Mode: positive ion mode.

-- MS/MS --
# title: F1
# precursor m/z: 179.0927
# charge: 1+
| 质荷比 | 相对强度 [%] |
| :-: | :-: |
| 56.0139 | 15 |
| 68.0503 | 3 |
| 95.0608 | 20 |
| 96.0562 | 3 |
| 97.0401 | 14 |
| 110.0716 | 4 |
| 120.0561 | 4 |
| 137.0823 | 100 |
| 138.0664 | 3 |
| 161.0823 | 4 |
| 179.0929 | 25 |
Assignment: Composition C8H11N4O+; not identified further. It comes off at 15.4 min.
Peak formulas, by exact mass: 56.0139 = C2H2NO+; 95.0608 = C5H7N2+; 97.0401 = C4H5N2O+; 110.0716 = C5H8N3+; 120.0561 = C6H6N3+; 137.0823 = C6H9N4+; 161.0823 = C8H9N4+; 179.0929 = C8H11N4O+ precursor

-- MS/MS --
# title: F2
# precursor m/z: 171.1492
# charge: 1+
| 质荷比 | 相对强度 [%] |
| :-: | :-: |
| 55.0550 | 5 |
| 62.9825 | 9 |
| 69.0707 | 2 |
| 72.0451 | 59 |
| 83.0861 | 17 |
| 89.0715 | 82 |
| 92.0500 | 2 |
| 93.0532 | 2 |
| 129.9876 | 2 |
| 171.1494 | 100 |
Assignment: C9H19N2O+; most likely C9H18N2O as [M+H]+. No structure assigned. It comes off at 15.4 min.
Peak formulas, by exact mass: 55.0550 = C4H7+; 72.0451 = C3H6NO+; 83.0861 = C6H11+; 89.0715 = C3H9N2O+; 171.1494 = C9H19N2O+ precursor
Chance of each structure for C9H18N2O [M+H]+: 3-Cyclohexyl-1,1-dimethylurea, CN(C)C(=O)NC1CCCCC1, p=36%; not listed, p=64%

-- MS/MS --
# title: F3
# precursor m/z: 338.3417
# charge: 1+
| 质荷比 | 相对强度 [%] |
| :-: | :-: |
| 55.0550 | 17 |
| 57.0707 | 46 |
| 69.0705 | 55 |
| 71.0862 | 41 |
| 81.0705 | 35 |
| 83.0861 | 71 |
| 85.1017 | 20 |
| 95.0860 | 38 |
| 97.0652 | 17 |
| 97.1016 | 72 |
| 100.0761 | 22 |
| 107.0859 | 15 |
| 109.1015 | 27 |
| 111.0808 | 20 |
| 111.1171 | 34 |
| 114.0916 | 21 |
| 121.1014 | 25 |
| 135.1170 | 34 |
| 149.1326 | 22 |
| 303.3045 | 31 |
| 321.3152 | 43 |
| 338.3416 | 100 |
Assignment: Composition C22H44NO+; not identified further. Likely class: Fatty Acyls. It comes off at 15.4 min.
Peak formulas, by exact mass: 55.0550 = C4H7+; 57.0707 = C4H9+; 69.0705 = C5H9+; 71.0862 = C5H11+; 81.0705 = C6H9+; 83.0861 = C6H11+; 85.1017 = C6H13+; 95.0860 = C7H11+; 97.0652 = C6H9O+; 97.1016 = C7H13+; 100.0761 = C5H10NO+; 107.0859 = C8H11+; 109.1015 = C8H13+; 111.0808 = C7H11O+; 111.1171 = C8H15+; 114.0916 = C6H12NO+; 121.1014 = C9H13+; 135.1170 = C10H15+; 149.1326 = C11H17+; 303.3045 = C22H39+; 321.3152 = C22H41O+; 338.3416 = C22H44NO+ precursor

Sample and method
Source given for the study: environmental samples
Study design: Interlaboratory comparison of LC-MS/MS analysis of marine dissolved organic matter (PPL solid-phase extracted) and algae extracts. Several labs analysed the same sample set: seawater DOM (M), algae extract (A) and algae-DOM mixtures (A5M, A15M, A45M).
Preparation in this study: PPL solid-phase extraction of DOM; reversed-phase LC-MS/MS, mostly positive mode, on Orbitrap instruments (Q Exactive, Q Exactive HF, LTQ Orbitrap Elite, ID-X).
Sample: method: laboratory 7; material: algae extract 45% in marine DOM; extract: PPL solid-phase extraction
Data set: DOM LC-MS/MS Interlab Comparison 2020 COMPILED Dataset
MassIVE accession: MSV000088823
